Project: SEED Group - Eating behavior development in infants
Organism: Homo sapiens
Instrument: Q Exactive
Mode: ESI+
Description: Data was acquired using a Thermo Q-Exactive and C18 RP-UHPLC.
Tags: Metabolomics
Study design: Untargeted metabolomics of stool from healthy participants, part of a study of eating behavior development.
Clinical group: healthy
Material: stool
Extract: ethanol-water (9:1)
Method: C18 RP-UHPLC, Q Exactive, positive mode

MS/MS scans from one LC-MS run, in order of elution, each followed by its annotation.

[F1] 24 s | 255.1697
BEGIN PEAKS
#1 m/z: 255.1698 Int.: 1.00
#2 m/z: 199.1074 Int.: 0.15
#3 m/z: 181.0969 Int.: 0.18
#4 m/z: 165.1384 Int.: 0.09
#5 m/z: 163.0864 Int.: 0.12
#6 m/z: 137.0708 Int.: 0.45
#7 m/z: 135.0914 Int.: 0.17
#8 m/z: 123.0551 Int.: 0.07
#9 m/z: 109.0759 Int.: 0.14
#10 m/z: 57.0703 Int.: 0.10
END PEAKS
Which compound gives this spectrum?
Ion C13H23N2O3+, likely [M+H]+ of C13H22N2O3; structure open. Confidence 0.83.
Ranked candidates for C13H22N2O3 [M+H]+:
  COc1ccc(NCC(O)COCC(C)C)cn1, p=7%
  COc1ccc(NCC(O)COC(C)(C)C)cn1, p=6%
  1-butoxy-3-[(6-methoxy-3-pyridinyl)amino]propan-2-ol, CCCCOCC(O)CNc1ccc(OC)nc1, p=3%
  not listed, p=84%
Fragment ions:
  57.0703 C4H9+
  109.0759 C6H9N2+
  123.0551 C6H7N2O+
  135.0914 C8H11N2+
  137.0708 C7H9N2O+
  165.1384 C10H17N2+ (C3H6O3 lost)
  181.0969 C9H13N2O2+ (C4H10O lost)
  199.1074 C9H15N2O3+ (C4H8 lost)
  255.1698 C13H23N2O3+ (precursor)

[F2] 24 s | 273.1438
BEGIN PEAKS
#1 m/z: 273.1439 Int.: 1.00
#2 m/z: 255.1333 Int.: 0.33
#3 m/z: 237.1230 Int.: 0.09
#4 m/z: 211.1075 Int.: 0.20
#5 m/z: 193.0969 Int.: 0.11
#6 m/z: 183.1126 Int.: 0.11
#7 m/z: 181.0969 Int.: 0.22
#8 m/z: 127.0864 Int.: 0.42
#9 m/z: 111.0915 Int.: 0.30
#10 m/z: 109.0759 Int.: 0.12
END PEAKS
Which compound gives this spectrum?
Ion C12H21N2O5+, likely [M+H]+ of C12H20N2O5; structure open. Confidence 0.72.
Ranked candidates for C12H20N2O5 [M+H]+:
  CC(O)C(O)Cc1cncc(C(O)C(O)C(C)O)n1, p=8%
  CC(O)C(O)Cc1cnc(C(O)C(O)C(C)O)cn1, p=7%
  4-[6-(2,3-dihydroxybutyl)pyrazin-2-yl]butane-1,2,3-triol, CC(O)C(O)Cc1cncc(CC(O)C(O)CO)n1, p=6%
  1-[6-(4,4-dihydroxybutyl)pyrazin-2-yl]butane-1,2,3-triol, CC(O)C(O)C(O)c1cncc(CCCC(O)O)n1, p=4%
  not listed, p=75%
Fragment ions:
  109.0759 C6H9N2+
  111.0915 C6H11N2+
  127.0864 C6H11N2O+
  181.0969 C9H13N2O2+ (C3H8O3 lost)
  183.1126 C9H15N2O2+ (C3H6O3 lost)
  193.0969 C10H13N2O2+ (C2H8O3 lost)
  211.1075 C10H15N2O3+ (C2H6O2 lost)
  237.1230 C12H17N2O3+ (2 H2O lost)
  255.1333 C12H19N2O4+ (H2O lost)
  273.1439 C12H21N2O5+ (precursor)

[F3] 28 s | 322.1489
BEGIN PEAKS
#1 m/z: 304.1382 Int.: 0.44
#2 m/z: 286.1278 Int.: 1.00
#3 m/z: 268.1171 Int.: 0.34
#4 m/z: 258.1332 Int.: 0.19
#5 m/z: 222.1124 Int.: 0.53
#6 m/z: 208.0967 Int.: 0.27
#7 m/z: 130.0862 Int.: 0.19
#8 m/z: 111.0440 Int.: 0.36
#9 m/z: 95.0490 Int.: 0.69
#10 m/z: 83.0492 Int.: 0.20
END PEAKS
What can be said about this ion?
Ion C13H24NO8+, likely [M+H]+ of C13H23NO8; structure open. Confidence 0.98.
Fragment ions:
  83.0492 C5H7O+
  95.0490 C6H7O+
  111.0440 C6H7O2+
  130.0862 C6H12NO2+
  208.0967 C11H14NO3+
  222.1124 C12H16NO3+
  258.1332 C12H20NO5+ (CH2O2 + H2O lost)
  268.1171 C13H18NO5+ (3 H2O lost)
  286.1278 C13H20NO6+ (2 H2O lost)
  304.1382 C13H22NO7+ (H2O lost)

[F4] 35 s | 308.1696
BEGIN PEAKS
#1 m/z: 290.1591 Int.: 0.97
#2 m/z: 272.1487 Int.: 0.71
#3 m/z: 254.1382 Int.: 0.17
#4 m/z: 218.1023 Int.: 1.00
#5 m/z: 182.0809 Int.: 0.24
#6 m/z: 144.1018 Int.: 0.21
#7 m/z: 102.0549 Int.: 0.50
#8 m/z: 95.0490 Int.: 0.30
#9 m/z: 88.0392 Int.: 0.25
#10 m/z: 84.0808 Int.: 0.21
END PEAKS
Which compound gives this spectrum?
Ion C13H26NO7+, likely [M+H]+ of C13H25NO7; structure open. Confidence 0.92.
Fragment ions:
  84.0808 C5H10N+
  88.0392 C3H6NO2+
  95.0490 C6H7O+
  102.0549 C4H8NO2+
  144.1018 C7H14NO2+
  218.1023 C9H16NO5+ (C4H10O2 lost)
  254.1382 C13H20NO4+ (3 H2O lost)
  272.1487 C13H22NO5+ (2 H2O lost)
  290.1591 C13H24NO6+ (H2O lost)

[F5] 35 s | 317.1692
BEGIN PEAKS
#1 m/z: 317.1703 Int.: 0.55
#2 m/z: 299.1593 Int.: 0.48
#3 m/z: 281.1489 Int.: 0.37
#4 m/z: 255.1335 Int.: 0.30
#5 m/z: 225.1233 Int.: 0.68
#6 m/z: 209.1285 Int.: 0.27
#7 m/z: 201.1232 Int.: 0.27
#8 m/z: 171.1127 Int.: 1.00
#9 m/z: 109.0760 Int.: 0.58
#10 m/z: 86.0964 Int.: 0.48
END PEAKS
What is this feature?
Best ion formula, uncertain: C14H25N2O6+. Confidence 0.82.
Ranked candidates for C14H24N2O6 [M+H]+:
  OCC1(CO)COC(CCCCC2=NC(CO)(CO)CO2)=N1, p=14%
  not listed, p=86%
Fragment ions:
  86.0964 C5H12N+
  109.0760 C6H9N2+
  171.1127 C8H15N2O2+
  201.1232 C9H17N2O3+
  209.1285 C11H17N2O2+
  225.1233 C11H17N2O3+ (C3H8O3 lost)
  255.1335 C12H19N2O4+ (C2H6O2 lost)
  281.1489 C14H21N2O4+ (2 H2O lost)
  299.1593 C14H23N2O5+ (H2O lost)
  317.1703 C14H25N2O6+ (precursor)

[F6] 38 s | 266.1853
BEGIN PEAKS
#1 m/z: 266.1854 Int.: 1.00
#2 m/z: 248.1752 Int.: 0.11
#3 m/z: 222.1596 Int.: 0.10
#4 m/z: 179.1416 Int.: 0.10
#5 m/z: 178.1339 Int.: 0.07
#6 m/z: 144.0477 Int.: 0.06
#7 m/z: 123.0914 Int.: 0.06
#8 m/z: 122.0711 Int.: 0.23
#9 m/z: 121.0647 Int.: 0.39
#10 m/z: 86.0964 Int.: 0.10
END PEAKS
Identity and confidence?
Level 4: C14H23N3O2 | [M+H]+.
Fragment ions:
  86.0964 C5H12N+
  121.0647 C8H9O+
  122.0711 C6H8N3+
  123.0914 C7H11N2+
  178.1339 C10H16N3+ (C4H8O2 lost)
  179.1416 C10H17N3+•
  222.1596 C12H20N3O+ (C2H4O lost)
  248.1752 C14H22N3O+ (H2O lost)
  266.1854 C14H24N3O2+ (precursor)

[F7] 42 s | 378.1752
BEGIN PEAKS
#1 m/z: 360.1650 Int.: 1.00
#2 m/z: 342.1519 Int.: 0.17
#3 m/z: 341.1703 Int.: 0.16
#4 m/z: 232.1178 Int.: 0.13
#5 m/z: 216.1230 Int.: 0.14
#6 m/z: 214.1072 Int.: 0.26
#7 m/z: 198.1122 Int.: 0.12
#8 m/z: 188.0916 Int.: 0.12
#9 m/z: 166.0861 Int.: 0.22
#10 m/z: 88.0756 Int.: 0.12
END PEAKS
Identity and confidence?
Best ion formula, uncertain: C16H28NO9+. Confidence 0.59.
Fragment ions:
  88.0756 C4H10NO+
  166.0861 C9H12NO2+
  188.0916 C8H14NO4+
  198.1122 C10H16NO3+
  214.1072 C10H16NO4+
  216.1230 C10H18NO4+
  232.1178 C10H18NO5+
  360.1650 C16H26NO8+ (H2O lost)

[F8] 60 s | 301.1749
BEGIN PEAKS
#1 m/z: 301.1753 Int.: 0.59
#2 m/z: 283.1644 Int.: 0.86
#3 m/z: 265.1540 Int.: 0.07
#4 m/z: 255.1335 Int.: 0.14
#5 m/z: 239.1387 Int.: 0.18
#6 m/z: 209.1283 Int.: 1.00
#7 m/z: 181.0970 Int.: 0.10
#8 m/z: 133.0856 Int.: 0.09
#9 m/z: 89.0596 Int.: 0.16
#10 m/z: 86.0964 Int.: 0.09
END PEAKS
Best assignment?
Ion C14H25N2O5+, likely [M+H]+ of C14H24N2O5; structure open. Confidence 0.71.
Fragment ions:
  86.0964 C5H12N+
  89.0596 C4H9O2+
  181.0970 C9H13N2O2+
  209.1283 C11H17N2O2+ (C3H8O3 lost)
  239.1387 C12H19N2O3+ (C2H6O2 lost)
  255.1335 C12H19N2O4+ (C2H6O lost)
  265.1540 C14H21N2O3+ (2 H2O lost)
  283.1644 C14H23N2O4+ (H2O lost)
  301.1753 C14H25N2O5+ (precursor)

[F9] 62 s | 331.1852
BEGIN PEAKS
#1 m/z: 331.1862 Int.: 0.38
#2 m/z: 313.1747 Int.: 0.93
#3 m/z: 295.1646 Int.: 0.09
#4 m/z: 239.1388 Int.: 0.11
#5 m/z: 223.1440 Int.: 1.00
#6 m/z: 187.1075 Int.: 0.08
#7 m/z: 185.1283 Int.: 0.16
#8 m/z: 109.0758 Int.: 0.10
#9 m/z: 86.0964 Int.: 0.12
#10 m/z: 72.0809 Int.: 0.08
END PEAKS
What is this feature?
Best ion formula, uncertain: C15H27N2O6+. Confidence 0.83.
Fragment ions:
  72.0809 C4H10N+
  86.0964 C5H12N+
  109.0758 C6H9N2+
  185.1283 C9H17N2O2+
  187.1075 C8H15N2O3+
  223.1440 C12H19N2O2+
  239.1388 C12H19N2O3+ (C3H8O3 lost)
  295.1646 C15H23N2O4+ (2 H2O lost)
  313.1747 C15H25N2O5+ (H2O lost)
  331.1862 C15H27N2O6+ (precursor)

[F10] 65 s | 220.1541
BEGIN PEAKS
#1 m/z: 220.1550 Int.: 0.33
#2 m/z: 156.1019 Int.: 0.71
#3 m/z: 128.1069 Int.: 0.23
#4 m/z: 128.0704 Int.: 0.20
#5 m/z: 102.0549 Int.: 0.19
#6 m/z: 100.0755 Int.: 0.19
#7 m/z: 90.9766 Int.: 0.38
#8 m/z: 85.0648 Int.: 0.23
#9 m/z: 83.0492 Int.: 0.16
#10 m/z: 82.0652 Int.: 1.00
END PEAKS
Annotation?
The ion is C10H22NO4+. Confidence 0.93.
Ranked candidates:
  Miglustat, CCCCN1CC(O)C(O)C(O)C1CO as [M+H]+, p=26%
  1,4-Butanediol diglycidyl ether, C(CCOCC1CO1)COCC1CO1 as [M+NH4]+, p=7%
  not listed, p=67%
Fragment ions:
  82.0652 C5H8N+
  83.0492 C5H7O+
  85.0648 C5H9O+
  100.0755 C5H10NO+
  102.0549 C4H8NO2+
  128.1069 C7H14NO+ (C3H8O3 lost)
  156.1019 C8H14NO2+ (C2H8O2 lost)
  220.1550 C10H22NO4+ (precursor)

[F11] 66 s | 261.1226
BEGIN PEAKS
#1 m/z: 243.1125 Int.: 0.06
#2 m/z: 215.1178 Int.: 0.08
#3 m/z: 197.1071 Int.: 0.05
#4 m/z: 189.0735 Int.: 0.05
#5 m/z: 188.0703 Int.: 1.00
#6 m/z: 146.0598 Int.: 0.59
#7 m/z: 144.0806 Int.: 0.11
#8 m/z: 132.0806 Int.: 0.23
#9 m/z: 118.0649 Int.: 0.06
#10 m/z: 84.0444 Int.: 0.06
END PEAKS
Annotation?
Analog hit: a known compound | CCC(C)C(NC(Cc1c[nH]c2ccccc12)C(=O)O)C(=O)O | [M+H]+ | delta -58.0419 | -C3H6O. (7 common, 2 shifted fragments) That gives C14H16N2O3 ([M+H]+). Treat the relationship as a lead only.
Fragment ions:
  84.0444 C4H6NO+
  118.0649 C8H8N+
  132.0806 C9H10N+
  144.0806 C10H10N+
  146.0598 C9H8NO+
  188.0703 C11H10NO2+ (C3H7NO lost)
  215.1178 C13H15N2O+ (CH2O2 lost)

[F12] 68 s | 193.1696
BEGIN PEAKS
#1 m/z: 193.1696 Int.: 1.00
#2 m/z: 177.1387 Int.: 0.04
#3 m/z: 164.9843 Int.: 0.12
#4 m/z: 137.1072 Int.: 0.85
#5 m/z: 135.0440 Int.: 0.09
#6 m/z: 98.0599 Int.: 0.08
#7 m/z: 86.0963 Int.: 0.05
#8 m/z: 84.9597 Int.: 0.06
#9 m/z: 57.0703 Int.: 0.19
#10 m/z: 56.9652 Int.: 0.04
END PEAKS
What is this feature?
The ion is C12H21N2+. Confidence 0.98.
Fragment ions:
  57.0703 C4H9+
  86.0963 C5H12N+
  137.1072 C8H13N2+ (C4H8 lost)
  177.1387 C11H17N2+ (CH4 lost)
  193.1696 C12H21N2+ (precursor)

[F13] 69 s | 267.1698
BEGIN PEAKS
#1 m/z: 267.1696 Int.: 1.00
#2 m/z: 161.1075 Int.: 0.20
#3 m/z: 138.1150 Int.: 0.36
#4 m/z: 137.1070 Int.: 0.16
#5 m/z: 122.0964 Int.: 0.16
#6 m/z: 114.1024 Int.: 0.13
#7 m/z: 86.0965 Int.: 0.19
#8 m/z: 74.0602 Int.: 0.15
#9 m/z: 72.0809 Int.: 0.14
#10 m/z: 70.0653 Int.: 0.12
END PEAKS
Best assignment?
Best ion formula, uncertain: C14H23N2O3+. Confidence 0.86.
Fragment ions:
  70.0653 C4H8N+
  72.0809 C4H10N+
  74.0602 C3H8NO+
  86.0965 C5H12N+
  122.0964 C8H12N+
  137.1070 C8H13N2+
  161.1075 C10H13N2+
  267.1696 C14H23N2O3+ (precursor)

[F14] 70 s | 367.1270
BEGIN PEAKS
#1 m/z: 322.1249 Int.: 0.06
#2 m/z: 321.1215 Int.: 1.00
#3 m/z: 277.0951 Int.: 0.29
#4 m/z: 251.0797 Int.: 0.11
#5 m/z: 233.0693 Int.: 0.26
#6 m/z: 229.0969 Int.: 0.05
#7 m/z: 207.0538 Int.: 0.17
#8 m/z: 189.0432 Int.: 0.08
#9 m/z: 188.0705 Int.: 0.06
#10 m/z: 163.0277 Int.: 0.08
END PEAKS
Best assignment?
No annotation.

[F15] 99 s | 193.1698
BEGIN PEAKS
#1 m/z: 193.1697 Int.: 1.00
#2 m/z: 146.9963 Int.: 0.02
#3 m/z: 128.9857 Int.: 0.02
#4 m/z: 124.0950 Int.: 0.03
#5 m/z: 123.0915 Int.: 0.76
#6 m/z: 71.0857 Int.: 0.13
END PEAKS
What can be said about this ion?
The ion is C12H21N2+. Confidence 0.99.
Fragment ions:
  71.0857 C5H11+
  123.0915 C7H11N2+ (C5H10 lost)
  193.1697 C12H21N2+ (precursor)

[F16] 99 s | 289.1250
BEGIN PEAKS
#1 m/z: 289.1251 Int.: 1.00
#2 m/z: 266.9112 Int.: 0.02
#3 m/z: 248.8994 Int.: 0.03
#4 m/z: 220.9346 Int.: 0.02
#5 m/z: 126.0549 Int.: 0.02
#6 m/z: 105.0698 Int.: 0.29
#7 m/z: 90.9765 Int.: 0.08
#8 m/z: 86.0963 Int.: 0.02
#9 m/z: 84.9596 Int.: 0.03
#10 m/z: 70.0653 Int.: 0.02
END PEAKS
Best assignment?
Ion C11H22NaO7+, likely [M+Na]+ of C11H22O7; structure open. This ion alone may not settle the call. Confidence 0.93.
Fragment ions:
  105.0698 C8H9+
  289.1251 C11H22NaO7+ (precursor)

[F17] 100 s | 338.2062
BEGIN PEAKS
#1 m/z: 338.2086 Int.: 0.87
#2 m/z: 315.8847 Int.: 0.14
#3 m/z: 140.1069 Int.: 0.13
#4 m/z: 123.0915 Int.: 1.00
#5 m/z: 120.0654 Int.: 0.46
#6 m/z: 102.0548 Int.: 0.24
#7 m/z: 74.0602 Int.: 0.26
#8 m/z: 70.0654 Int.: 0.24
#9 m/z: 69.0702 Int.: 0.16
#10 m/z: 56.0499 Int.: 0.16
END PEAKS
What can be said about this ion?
Level 4: C17H27N3O4 | [M+H]+.
Fragment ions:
  56.0499 C3H6N+
  69.0702 C5H9+
  70.0654 C4H8N+
  74.0602 C3H8NO+
  102.0548 C4H8NO2+
  120.0654 C4H10NO3+
  123.0915 C7H11N2+
  140.1069 C8H14NO+
  338.2086 C17H28N3O4+ (precursor)

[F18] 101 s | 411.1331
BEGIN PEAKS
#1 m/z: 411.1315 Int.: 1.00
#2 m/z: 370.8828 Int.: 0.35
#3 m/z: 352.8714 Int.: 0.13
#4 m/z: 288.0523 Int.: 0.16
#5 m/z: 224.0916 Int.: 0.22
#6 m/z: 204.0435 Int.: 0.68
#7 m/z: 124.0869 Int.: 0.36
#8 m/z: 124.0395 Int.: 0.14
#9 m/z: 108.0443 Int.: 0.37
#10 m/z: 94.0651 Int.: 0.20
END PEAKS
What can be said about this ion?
Ion C17H23N4O6S+, likely [M+H]+ of C17H22N4O6S; structure open. Class: Benzene and substituted derivatives. Confidence 0.90.
Ranked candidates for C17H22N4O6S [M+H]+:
  Cc1cc(C)nc(NS(=O)(=O)c2ccc(NC3OCC(O)C(O)C3O)cc2)n1 (in silico), p=20%
  not listed, p=80%
Fragment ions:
  94.0651 C6H8N+
  108.0443 C6H6NO+
  124.0395 C6H6NO2+
  124.0869 C6H10N3+
  224.0916 C11H14NO4+
  288.0523 C11H14NO6S+
  411.1315 C17H23N4O6S+ (precursor)

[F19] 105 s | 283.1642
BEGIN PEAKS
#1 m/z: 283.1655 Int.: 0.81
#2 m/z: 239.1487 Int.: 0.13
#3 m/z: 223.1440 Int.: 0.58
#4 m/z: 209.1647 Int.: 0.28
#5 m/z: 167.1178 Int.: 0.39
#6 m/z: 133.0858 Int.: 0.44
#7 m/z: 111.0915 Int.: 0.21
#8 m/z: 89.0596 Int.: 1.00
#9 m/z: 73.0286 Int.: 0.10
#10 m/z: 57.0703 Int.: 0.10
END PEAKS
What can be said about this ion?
Best ion formula, uncertain: C14H23N2O4+. This ion alone may not settle the call. Confidence 0.87.
Fragment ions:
  57.0703 C4H9+
  73.0286 C3H5O2+
  111.0915 C6H11N2+
  167.1178 C9H15N2O+
  209.1647 C12H21N2O+ (C2H2O3 lost)
  223.1440 C12H19N2O2+ (C2H4O2 lost)
  283.1655 C14H23N2O4+ (precursor)

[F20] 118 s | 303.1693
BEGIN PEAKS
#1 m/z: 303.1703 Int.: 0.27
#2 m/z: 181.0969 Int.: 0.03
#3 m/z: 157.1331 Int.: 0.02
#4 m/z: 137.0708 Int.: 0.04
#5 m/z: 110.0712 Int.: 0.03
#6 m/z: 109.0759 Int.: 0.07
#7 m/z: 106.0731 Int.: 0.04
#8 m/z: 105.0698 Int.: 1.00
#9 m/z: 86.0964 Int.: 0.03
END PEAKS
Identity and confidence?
Best ion formula, uncertain: C17H23N2O3+. Confidence 0.64.
Fragment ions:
  105.0698 C8H9+
  109.0759 C6H9N2+
  137.0708 C7H9N2O+
  303.1703 C17H23N2O3+ (precursor)

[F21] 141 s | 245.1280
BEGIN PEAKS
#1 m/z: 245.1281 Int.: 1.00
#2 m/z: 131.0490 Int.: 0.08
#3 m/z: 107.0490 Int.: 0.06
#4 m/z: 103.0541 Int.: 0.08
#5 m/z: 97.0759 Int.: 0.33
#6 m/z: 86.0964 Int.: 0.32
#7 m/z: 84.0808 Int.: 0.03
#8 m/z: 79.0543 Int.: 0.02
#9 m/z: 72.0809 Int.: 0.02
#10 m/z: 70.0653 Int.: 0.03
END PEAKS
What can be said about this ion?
The ion is C14H17N2O2+. Confidence 1.00.
Fragment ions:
  70.0653 C4H8N+
  72.0809 C4H10N+
  79.0543 C6H7+
  84.0808 C5H10N+
  86.0964 C5H12N+
  97.0759 C5H9N2+
  103.0541 C8H7+
  107.0490 C7H7O+
  131.0490 C9H7O+
  245.1281 C14H17N2O2+ (precursor)

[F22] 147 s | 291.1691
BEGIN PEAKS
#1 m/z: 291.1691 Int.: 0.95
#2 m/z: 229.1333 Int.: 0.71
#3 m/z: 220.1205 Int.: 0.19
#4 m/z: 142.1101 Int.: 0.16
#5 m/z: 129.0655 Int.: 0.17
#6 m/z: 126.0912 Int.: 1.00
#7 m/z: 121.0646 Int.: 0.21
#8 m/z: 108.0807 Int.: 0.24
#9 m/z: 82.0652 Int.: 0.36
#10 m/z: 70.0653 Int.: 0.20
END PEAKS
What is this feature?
Ion C16H23N2O3+, likely [M+H]+ of C16H22N2O3; structure open. Confidence 0.93.
Ranked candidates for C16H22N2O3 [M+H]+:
  CN1CCC(C(=O)NC(Cc2ccccc2)C(=O)O)CC1, p=12%
  3-phenyl-2-[(2-piperidin-4-ylacetyl)amino]propanoic acid, O=C(CC1CCNCC1)NC(Cc1ccccc1)C(=O)O (in silico), p=5%
  3-phenyl-2-(3-pyrrolidin-3-ylpropanoylamino)propanoic acid, O=C(CCC1CCNC1)NC(Cc1ccccc1)C(=O)O, p=4%
  not listed, p=79%
Fragment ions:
  70.0653 C4H8N+
  82.0652 C5H8N+
  108.0807 C7H10N+
  121.0646 C8H9O+
  126.0912 C7H12NO+
  129.0655 C5H9N2O2+
  220.1205 C12H16N2O2+•
  229.1333 C14H17N2O+ (C2H6O2 lost)
  291.1691 C16H23N2O3+ (precursor)

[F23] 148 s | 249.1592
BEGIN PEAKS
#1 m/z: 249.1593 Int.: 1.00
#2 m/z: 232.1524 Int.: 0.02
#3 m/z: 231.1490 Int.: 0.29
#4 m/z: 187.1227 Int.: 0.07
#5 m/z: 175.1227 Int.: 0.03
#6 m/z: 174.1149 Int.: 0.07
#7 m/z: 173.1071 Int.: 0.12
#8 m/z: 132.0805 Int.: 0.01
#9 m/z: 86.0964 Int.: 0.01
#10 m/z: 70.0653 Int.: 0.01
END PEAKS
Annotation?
The ion is C14H21N2O2+. Confidence 0.99.
Fragment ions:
  132.0805 C9H10N+
  173.1071 C11H13N2+ (C3H8O2 lost)
  174.1149 C11H14N2+•
  175.1227 C11H15N2+ (C3H6O2 lost)
  187.1227 C12H15N2+ (C2H6O2 lost)
  231.1490 C14H19N2O+ (H2O lost)
  249.1593 C14H21N2O2+ (precursor)

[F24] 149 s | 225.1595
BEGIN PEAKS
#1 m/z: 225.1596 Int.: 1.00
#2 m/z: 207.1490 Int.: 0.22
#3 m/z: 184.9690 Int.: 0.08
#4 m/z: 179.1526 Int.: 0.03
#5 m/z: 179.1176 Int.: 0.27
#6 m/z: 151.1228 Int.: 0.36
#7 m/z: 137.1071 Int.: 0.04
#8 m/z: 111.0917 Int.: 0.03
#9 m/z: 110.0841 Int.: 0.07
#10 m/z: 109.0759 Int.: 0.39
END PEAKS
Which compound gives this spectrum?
Ion C12H21N2O2+, likely [M+H]+ of C12H20N2O2; structure open. Confidence 0.84.
Fragment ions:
  109.0759 C6H9N2+
  111.0917 C6H11N2+
  137.1071 C8H13N2+ (C4H8O2 lost)
  151.1228 C9H15N2+ (C3H6O2 lost)
  179.1176 C10H15N2O+ (C2H6O lost)
  207.1490 C12H19N2O+ (H2O lost)
  225.1596 C12H21N2O2+ (precursor)

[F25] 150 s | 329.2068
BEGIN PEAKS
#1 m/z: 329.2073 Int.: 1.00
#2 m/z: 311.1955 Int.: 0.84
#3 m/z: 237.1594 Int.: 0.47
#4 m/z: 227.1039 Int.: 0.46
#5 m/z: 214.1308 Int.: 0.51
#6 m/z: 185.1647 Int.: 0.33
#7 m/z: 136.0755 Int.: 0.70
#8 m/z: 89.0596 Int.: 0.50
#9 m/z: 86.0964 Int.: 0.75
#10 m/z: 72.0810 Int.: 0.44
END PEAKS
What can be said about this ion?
Best ion formula, uncertain: C16H29N2O5+. Confidence 0.59.
Fragment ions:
  72.0810 C4H10N+
  86.0964 C5H12N+
  89.0596 C4H9O2+
  136.0755 C8H10NO+
  185.1647 C10H21N2O+
  237.1594 C13H21N2O2+ (C3H8O3 lost)
  311.1955 C16H27N2O4+ (H2O lost)
  329.2073 C16H29N2O5+ (precursor)

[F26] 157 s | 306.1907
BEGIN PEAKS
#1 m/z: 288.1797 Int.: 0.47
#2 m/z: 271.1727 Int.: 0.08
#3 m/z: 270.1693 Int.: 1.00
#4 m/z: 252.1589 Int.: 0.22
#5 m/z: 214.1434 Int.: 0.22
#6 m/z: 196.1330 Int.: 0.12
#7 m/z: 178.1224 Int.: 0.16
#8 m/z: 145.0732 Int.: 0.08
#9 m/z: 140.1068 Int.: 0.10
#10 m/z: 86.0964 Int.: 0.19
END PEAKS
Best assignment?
Ion C14H28NO6+, likely [M+H]+ of C14H27NO6; structure open. Confidence 0.98.
Fragment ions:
  86.0964 C5H12N+
  140.1068 C8H14NO+
  178.1224 C11H16NO+
  196.1330 C11H18NO2+
  214.1434 C11H20NO3+ (C3H8O3 lost)
  252.1589 C14H22NO3+ (3 H2O lost)
  270.1693 C14H24NO4+ (2 H2O lost)
  288.1797 C14H26NO5+ (H2O lost)

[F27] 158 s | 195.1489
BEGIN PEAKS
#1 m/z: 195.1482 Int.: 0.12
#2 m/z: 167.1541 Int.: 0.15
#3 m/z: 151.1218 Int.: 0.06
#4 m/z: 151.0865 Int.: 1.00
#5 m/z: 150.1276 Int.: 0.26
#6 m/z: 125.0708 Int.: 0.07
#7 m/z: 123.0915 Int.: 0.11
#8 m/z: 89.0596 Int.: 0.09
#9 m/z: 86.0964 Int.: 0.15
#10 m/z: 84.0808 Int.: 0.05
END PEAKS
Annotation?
Best ion formula, uncertain: C11H19N2O+. Confidence 0.84.
Fragment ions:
  84.0808 C5H10N+
  86.0964 C5H12N+
  123.0915 C7H11N2+ (C4H8O lost)
  125.0708 C6H9N2O+ (C5H10 lost)
  150.1276 C10H16N+ (CH3NO lost)
  151.0865 C8H11N2O+ (C3H8 lost)
  167.1541 C10H19N2+ (CO lost)
  195.1482 C11H19N2O+ (precursor)

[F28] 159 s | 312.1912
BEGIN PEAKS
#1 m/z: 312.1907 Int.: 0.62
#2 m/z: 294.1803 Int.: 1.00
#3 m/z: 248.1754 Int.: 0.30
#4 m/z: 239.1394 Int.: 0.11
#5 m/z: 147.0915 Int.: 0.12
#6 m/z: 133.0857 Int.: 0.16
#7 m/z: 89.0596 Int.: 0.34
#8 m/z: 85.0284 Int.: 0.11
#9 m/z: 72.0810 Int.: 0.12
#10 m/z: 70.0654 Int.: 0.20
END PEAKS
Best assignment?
Ion C15H26N3O4+, likely [M+H]+ of C15H25N3O4; structure open. Confidence 0.82.
Fragment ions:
  70.0654 C4H8N+
  72.0810 C4H10N+
  85.0284 C4H5O2+
  147.0915 C9H11N2+
  239.1394 C12H19N2O3+ (C3H7NO lost)
  248.1754 C14H22N3O+ (CH2O2 + H2O lost)
  294.1803 C15H24N3O3+ (H2O lost)
  312.1907 C15H26N3O4+ (precursor)

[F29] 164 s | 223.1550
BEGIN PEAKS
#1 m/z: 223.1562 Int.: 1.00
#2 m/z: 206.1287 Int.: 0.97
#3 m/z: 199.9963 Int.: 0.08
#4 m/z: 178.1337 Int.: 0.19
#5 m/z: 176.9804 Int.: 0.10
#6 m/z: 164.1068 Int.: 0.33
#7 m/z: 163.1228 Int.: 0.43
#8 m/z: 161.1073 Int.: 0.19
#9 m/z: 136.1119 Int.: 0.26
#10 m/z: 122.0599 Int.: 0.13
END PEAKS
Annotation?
Ion C11H19N4O+, likely [M+H]+ of C11H18N4O; structure open. Confidence 0.82.
Fragment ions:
  122.0599 C7H8NO+
  136.1119 C9H14N+ (C2H5N3O lost)
  161.1073 C10H13N2+ (CH6N2O lost)
  163.1228 C10H15N2+ (CH4N2O lost)
  164.1068 C10H14NO+ (CH5N3 lost)
  178.1337 C10H16N3+ (CH3NO lost)
  206.1287 C11H16N3O+ (NH3 lost)
  223.1562 C11H19N4O+ (precursor)

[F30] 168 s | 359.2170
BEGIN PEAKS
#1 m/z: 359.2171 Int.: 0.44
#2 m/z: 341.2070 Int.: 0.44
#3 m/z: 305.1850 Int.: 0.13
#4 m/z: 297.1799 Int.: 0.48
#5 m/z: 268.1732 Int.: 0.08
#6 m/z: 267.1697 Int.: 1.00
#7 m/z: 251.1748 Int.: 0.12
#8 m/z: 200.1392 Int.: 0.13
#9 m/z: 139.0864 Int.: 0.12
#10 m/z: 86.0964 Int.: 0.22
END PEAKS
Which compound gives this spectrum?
Best ion formula, uncertain: C17H31N2O6+. Confidence 0.82.
Fragment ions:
  86.0964 C5H12N+
  139.0864 C7H11N2O+
  251.1748 C14H23N2O2+
  267.1697 C14H23N2O3+ (C3H8O3 lost)
  297.1799 C15H25N2O4+ (C2H6O2 lost)
  305.1850 C17H25N2O3+ (3 H2O lost)
  341.2070 C17H29N2O5+ (H2O lost)
  359.2171 C17H31N2O6+ (precursor)
